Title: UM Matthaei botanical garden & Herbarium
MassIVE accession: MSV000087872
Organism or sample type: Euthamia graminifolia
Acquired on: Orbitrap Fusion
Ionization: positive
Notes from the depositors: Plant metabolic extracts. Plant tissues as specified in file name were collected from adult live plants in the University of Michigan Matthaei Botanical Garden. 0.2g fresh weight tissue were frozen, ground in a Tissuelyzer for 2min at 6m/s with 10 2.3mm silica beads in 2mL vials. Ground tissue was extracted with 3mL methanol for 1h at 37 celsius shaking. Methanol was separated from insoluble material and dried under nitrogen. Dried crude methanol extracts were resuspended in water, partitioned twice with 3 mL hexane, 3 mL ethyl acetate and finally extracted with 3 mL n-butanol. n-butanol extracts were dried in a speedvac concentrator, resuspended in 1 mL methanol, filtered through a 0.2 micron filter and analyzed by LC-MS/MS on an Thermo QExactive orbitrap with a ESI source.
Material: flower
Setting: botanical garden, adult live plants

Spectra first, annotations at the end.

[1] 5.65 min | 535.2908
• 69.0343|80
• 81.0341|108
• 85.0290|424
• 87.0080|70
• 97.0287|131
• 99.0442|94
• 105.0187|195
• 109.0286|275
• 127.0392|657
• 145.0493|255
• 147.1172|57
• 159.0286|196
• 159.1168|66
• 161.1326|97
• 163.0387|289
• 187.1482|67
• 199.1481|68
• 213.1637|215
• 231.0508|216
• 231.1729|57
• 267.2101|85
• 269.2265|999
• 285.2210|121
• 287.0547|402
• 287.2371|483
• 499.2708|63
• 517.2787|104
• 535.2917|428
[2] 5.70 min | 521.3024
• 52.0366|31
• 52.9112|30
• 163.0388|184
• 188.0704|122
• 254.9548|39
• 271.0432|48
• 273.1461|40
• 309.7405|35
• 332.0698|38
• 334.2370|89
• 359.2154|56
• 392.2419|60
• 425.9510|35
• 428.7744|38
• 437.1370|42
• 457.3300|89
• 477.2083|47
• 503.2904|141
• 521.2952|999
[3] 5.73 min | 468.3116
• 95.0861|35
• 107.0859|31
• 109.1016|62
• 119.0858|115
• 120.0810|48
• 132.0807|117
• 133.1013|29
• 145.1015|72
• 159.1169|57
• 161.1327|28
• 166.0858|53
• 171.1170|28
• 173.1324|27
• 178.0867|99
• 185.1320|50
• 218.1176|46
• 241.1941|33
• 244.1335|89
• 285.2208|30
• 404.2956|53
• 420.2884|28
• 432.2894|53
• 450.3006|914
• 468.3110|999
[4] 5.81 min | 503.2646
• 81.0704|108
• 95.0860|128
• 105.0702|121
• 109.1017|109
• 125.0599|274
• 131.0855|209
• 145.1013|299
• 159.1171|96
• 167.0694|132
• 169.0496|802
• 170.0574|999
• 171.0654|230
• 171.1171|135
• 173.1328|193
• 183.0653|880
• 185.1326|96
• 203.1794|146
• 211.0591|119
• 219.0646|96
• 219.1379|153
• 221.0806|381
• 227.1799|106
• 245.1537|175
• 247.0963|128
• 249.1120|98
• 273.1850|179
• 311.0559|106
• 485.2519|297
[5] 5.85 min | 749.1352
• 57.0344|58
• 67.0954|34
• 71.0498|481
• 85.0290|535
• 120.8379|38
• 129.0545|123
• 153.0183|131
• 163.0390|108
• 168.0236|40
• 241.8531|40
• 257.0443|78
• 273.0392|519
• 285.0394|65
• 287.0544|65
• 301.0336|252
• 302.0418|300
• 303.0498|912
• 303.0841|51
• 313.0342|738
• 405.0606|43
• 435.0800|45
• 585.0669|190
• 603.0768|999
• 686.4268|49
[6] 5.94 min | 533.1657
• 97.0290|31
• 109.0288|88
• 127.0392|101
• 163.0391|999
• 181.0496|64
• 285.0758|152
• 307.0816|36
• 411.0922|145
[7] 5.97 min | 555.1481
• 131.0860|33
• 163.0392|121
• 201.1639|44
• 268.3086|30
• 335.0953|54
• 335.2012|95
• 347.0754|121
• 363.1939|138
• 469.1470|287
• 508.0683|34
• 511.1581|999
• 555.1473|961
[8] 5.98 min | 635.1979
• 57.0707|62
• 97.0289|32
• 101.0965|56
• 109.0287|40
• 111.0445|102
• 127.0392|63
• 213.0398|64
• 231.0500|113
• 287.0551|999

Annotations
1 (535.2908): Fragments: 287.2371 C20H31O+, 287.0547 C15H11O6+, 269.2265 C20H29+, 163.0387 C9H7O3+, 127.0392 C6H7O3+, 85.0290 C4H5O2+. Ion formula C29H43O9+; adduct and structure open. Likely class: Prenol lipids. Estimated probability 0.93.
2 (521.3024): No confident match or formula.
3 (468.3116): Main product ions: 450.3006 C29H40NO3+, 178.0867 C10H12NO2+, 132.0807 C9H10N+, 119.0858 C9H11+. Ion formula C29H42NO4+; adduct and structure open. Estimated probability 0.99.
4 (503.2646): Main product ions: 221.0806 C12H13O4+, 183.0653 C9H11O4+, 169.0496 C8H9O4+. Ion formula C28H39O8+; adduct and structure open. Estimated probability 0.98.
5 (749.1352): C36H29O18+; most likely C36H28O18 as [M+H]+. No structure assigned. Likely class: Flavonoids.
6 (533.1657): C26H29O12+; most likely C26H28O12 as [M+H]+. No structure assigned. Likely class: Cinnamic acids and derivatives.
Ranked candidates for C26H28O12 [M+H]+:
  11% O=C(O)CC(=O)OCC1OC(OCCc2ccccc2)C(O)C(O)C1OC(=O)C=Cc1ccc(O)c(O)c1 (in silico)
  89% none of these
7 (555.1481): C26H28NaO12+; most likely C26H28O12 as [M+Na]+. No structure assigned.
8 (635.1979): Ion formula C30H35O15+; adduct and structure open. Likely class: Flavonoids.
